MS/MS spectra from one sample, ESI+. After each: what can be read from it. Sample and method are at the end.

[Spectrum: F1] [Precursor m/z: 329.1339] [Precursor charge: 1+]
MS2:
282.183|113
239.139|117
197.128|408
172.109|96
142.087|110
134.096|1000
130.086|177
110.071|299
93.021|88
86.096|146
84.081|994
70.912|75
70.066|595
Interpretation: Composition C14H21N2O7+; not identified further. This ion alone may not settle the call. Estimated probability 0.94. It comes off at 0.6 min.
Annotated peaks: m/z 239.139 C12H19N2O3+ loss of C2H2O4; m/z 197.128 C10H17N2O2+; m/z 142.087 C7H12NO2+; m/z 134.096 C9H12N+; m/z 130.086 C6H12NO2+; m/z 86.096 C5H12N+; m/z 84.081 C5H10N+; m/z 70.066 C4H8N+

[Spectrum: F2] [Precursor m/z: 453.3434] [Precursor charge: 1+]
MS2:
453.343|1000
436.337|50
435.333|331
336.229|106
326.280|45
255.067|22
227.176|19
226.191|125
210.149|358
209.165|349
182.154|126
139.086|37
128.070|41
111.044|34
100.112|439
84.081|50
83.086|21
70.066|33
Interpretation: Composition C24H45N4O4+; not identified further. Likely class: Lactams. Estimated probability 0.99. It comes off at 3.0 min.
Annotated peaks: m/z 453.343 C24H45N4O4+ (precursor); m/z 435.333 C24H43N4O3+ loss of H2O; m/z 326.280 C18H36N3O2+; m/z 227.176 C12H23N2O2+; m/z 226.191 C12H24N3O+; m/z 210.149 C12H20NO2+; m/z 209.165 C12H21N2O+; m/z 182.154 C11H20NO+; m/z 139.086 C7H11N2O+; m/z 128.070 C6H10NO2+; m/z 111.044 C6H7O2+; m/z 100.112 C6H14N+; m/z 84.081 C5H10N+; m/z 83.086 C6H11+; m/z 70.066 C4H8N+

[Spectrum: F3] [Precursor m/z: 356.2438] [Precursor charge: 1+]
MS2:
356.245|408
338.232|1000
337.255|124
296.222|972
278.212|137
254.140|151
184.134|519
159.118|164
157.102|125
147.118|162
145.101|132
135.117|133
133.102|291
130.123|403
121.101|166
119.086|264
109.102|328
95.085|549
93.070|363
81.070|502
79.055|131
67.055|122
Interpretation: Composition C19H34NO5+; not identified further. Estimated probability 0.92. It comes off at 4.0 min.
Annotated peaks: m/z 356.245 C19H34NO5+ (precursor); m/z 338.232 C19H32NO4+ loss of H2O; m/z 296.222 C17H30NO3+ loss of C2H4O2; m/z 278.212 C17H28NO2+ loss of C2H6O3; m/z 184.134 C10H18NO2+; m/z 157.102 C12H13+; m/z 147.118 C11H15+; m/z 145.101 C11H13+; m/z 135.117 C10H15+; m/z 133.102 C10H13+; m/z 130.123 C7H16NO+; m/z 121.101 C9H13+; m/z 119.086 C9H11+; m/z 109.102 C8H13+; m/z 95.085 C7H11+; m/z 93.070 C7H9+; m/z 81.070 C6H9+; m/z 79.055 C6H7+; m/z 67.055 C5H7+

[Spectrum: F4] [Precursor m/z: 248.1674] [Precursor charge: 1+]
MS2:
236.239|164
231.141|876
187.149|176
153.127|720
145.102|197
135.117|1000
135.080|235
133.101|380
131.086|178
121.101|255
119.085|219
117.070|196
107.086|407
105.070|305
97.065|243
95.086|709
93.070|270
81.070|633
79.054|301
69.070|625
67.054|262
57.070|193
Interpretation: Tentative composition C12H26NO2S+. Estimated probability 0.53. It comes off at 4.1 min.
Annotated peaks: m/z 231.141 C12H23O2S+ loss of NH3; m/z 153.127 C10H17O+ loss of C2H9NOS; m/z 135.117 C10H15+; m/z 135.080 C9H11O+; m/z 133.101 C10H13+; m/z 131.086 C10H11+; m/z 121.101 C9H13+; m/z 119.085 C9H11+; m/z 117.070 C9H9+; m/z 107.086 C8H11+; m/z 105.070 C8H9+; m/z 97.065 C6H9O+; m/z 95.086 C7H11+; m/z 93.070 C7H9+; m/z 81.070 C6H9+; m/z 79.054 C6H7+; m/z 69.070 C5H9+; m/z 67.054 C5H7+; m/z 57.070 C4H9+

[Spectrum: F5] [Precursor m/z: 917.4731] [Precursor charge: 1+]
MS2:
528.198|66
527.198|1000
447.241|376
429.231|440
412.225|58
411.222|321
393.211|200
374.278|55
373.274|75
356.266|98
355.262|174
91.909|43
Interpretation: Unassigned. It comes off at 4.3 min.

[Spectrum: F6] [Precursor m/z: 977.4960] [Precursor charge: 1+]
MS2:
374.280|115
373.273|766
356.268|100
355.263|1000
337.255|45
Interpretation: Composition C48H81O16S2+; not identified further. Estimated probability 1.00. It comes off at 4.3 min.
Ranked candidates for C24H40O8S [2M+H]+: Cholic acid 3-sulfate, CC(CCC(=O)O)C1CCC2C3C(O)CC4CC(OS(=O)(=O)O)CCC4(C)C3CC(O)C12C: 13%; something else: 87%
Annotated peaks: m/z 374.280 C24H38O3+•; m/z 373.273 C24H37O3+; m/z 355.263 C24H35O2+; m/z 337.255 C21H37OS+

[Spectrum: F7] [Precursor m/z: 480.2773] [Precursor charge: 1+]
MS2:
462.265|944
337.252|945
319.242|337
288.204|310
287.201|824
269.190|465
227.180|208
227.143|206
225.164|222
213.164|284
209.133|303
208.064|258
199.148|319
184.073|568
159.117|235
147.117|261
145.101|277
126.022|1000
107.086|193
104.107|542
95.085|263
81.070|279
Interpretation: Formula only (level 4): ion C26H42NO5S+; adduct uncertain. It comes off at 4.4 min.
Annotated peaks: m/z 462.265 C26H40NO4S+ loss of H2O; m/z 337.252 C24H33O+; m/z 319.242 C24H31+; m/z 287.201 C19H27O2+; m/z 269.190 C19H25O+; m/z 227.180 C17H23+; m/z 227.143 C16H19O+; m/z 225.164 C17H21+; m/z 213.164 C16H21+; m/z 209.133 C16H17+; m/z 208.064 C7H14NO4S+; m/z 199.148 C15H19+; m/z 184.073 C9H12O4+•; m/z 159.117 C12H15+; m/z 147.117 C11H15+; m/z 145.101 C11H13+; m/z 126.022 C2H8NO3S+; m/z 107.086 C8H11+; m/z 104.107 C5H14NO+; m/z 95.085 C7H11+; m/z 81.070 C6H9+

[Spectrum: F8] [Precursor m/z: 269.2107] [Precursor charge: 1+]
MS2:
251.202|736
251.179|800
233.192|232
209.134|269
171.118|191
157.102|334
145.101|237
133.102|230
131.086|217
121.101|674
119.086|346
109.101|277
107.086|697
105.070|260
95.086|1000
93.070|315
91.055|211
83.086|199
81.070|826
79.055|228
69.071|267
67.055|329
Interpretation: Composition C16H29O3+; not identified further. Estimated probability 0.96. It comes off at 4.7 min.
Annotated peaks: m/z 145.101 C11H13+; m/z 133.102 C10H13+; m/z 131.086 C10H11+; m/z 121.101 C9H13+; m/z 119.086 C9H11+; m/z 109.101 C8H13+; m/z 107.086 C8H11+; m/z 105.070 C8H9+; m/z 95.086 C7H11+; m/z 93.070 C7H9+; m/z 91.055 C7H7+; m/z 83.086 C6H11+; m/z 81.070 C6H9+; m/z 79.055 C6H7+; m/z 69.071 C5H9+; m/z 67.055 C5H7+

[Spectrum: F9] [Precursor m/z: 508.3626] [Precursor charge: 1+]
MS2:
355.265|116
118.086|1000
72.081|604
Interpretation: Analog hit: Ile/Leu-gMCA | CCC(C)C(NC(=O)CCC(C)C1CCC2C3C(O)C(O)C4CC(O)CCC4(C)C3CCC12C)C(=O)O | [M+H]+ | delta -14.0157 | -CH2. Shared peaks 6, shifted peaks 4. So [M+H]+ of C29H49NO6. The scaffold is a hypothesis. It comes off at 4.8 min.
Annotated peaks: m/z 118.086 C5H12NO2+; m/z 72.081 C4H10N+

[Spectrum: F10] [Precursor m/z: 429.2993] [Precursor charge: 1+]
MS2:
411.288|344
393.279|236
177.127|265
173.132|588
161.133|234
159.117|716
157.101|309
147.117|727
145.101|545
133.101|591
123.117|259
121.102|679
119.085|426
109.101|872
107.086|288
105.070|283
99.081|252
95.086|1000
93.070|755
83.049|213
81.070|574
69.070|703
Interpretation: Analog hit: Asiatic Acid | CC1CCC2(C(=O)O)CCC3(C)C(=CCC4C5(C)CC(O)C(O)C(C)(CO)C5CCC43C)C2C1C | [M+H-H2O]+ | delta -42.0470 | -C3H6. (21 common, 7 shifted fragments) Ion formula C27H41O4+. Treat the relationship as a lead only. It comes off at 4.9 min.
Annotated peaks: m/z 411.288 C27H39O3+ loss of H2O; m/z 393.279 C27H37O2+ loss of 2 H2O; m/z 177.127 C12H17O+; m/z 173.132 C13H17+; m/z 161.133 C12H17+; m/z 159.117 C12H15+; m/z 157.101 C12H13+; m/z 147.117 C11H15+; m/z 145.101 C11H13+; m/z 133.101 C10H13+; m/z 121.102 C9H13+; m/z 119.085 C9H11+; m/z 109.101 C8H13+; m/z 107.086 C8H11+; m/z 105.070 C8H9+; m/z 95.086 C7H11+; m/z 93.070 C7H9+; m/z 83.049 C5H7O+; m/z 81.070 C6H9+; m/z 69.070 C5H9+

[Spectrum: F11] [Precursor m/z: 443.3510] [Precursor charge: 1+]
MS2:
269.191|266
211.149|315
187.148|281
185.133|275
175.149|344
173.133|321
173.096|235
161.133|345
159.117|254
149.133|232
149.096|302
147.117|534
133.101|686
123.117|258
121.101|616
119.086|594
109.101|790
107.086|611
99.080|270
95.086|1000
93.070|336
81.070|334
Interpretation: Level 3: related to the [M+H]+ ion of a known compound, CC(C(O)C=CC(C)(C)O)C1CCC2(C)C3C(=O)C=C4C(CCC(O)C4(C)C)C3(C)CCC12C, with -CH2O (-30.0106 Da). (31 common, 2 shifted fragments) Likely C29H46O3, observed as [M+H]+. The formula is firmer than the structure. It comes off at 5.0 min.
Annotated peaks: m/z 187.148 C14H19+; m/z 185.133 C14H17+; m/z 175.149 C13H19+; m/z 173.133 C13H17+; m/z 161.133 C12H17+; m/z 159.117 C12H15+; m/z 149.133 C11H17+; m/z 149.096 C10H13O+; m/z 147.117 C11H15+; m/z 133.101 C10H13+; m/z 123.117 C9H15+; m/z 121.101 C9H13+; m/z 119.086 C9H11+; m/z 109.101 C8H13+; m/z 107.086 C8H11+; m/z 95.086 C7H11+; m/z 93.070 C7H9+; m/z 81.070 C6H9+

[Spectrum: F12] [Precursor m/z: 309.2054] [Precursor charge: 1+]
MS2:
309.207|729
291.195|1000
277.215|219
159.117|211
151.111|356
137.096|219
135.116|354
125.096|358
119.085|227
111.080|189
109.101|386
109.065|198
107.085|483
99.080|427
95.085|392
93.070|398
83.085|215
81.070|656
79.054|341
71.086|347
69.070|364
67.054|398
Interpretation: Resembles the [M+H]+ spectrum of FA 18:3;O (m/z 295.2268); the precursor differs by +O -H2. (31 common, 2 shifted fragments) Likely C18H28O4, observed as [M+H]+. Likely change: CH2 oxidized to a carbonyl. The formula is firmer than the structure. It comes off at 5.2 min.
Annotated peaks: m/z 309.207 C18H29O4+ (precursor); m/z 291.195 C18H27O3+ loss of H2O; m/z 159.117 C12H15+; m/z 151.111 C10H15O+; m/z 137.096 C9H13O+; m/z 135.116 C10H15+; m/z 125.096 C8H13O+; m/z 119.085 C9H11+; m/z 111.080 C7H11O+; m/z 109.101 C8H13+; m/z 109.065 C7H9O+; m/z 107.085 C8H11+; m/z 99.080 C6H11O+; m/z 95.085 C7H11+; m/z 93.070 C7H9+; m/z 83.085 C6H11+; m/z 81.070 C6H9+; m/z 79.054 C6H7+; m/z 71.086 C5H11+; m/z 69.070 C5H9+; m/z 67.054 C5H7+

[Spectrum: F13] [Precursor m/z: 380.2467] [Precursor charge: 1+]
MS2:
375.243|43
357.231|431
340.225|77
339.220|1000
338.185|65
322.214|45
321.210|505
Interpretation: Not annotated. It comes off at 7.0 min.

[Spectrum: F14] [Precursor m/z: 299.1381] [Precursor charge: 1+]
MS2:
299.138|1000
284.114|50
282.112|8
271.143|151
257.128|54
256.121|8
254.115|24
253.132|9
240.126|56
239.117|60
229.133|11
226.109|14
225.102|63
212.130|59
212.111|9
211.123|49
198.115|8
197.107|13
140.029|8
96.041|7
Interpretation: C17H19N2O3+; most likely C17H18N2O3 as [M+H]+. No structure assigned. Estimated probability 0.78. It comes off at 8.8 min.
Annotated peaks: m/z 299.138 C17H19N2O3+ (precursor); m/z 282.112 C17H16NO3+ loss of NH3; m/z 271.143 C16H19N2O2+ loss of CO; m/z 257.128 C15H17N2O2+ loss of C2H2O; m/z 240.126 C15H16N2O+•; m/z 239.117 C15H15N2O+ loss of C2H4O2; m/z 229.133 C14H17N2O+ loss of C3H2O2; m/z 225.102 C14H13N2O+ loss of C3H6O2; m/z 211.123 C14H15N2+ loss of C3H4O3; m/z 197.107 C13H13N2+

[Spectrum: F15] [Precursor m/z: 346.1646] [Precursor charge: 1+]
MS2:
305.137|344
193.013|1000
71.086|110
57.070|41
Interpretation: Formula only (level 4): ion C19H24NO5+; adduct uncertain. It comes off at 10.2 min.
Annotated peaks: m/z 305.137 C17H21O5+ loss of C2H3N; m/z 193.013 C9H5O5+; m/z 71.086 C5H11+; m/z 57.070 C4H9+

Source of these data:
Species: Mus musculus
Acquired on: Q Exactive
Study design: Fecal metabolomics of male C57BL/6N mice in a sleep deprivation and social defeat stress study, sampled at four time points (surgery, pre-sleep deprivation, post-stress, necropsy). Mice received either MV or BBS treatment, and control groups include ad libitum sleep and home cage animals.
Treatment: MV
Extract: methanol-water (1:1)
Strain: C57BL/6N
Method: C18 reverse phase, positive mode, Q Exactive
Latitude and longitude as deposited: 42.06 N, 87.67 W
Material: stool
Sleep: sleep deprivation
Time: post stress
Project: ONR Primary - Stool
Tags: sleep, GNPS, ONR, Stool, Metabolomics
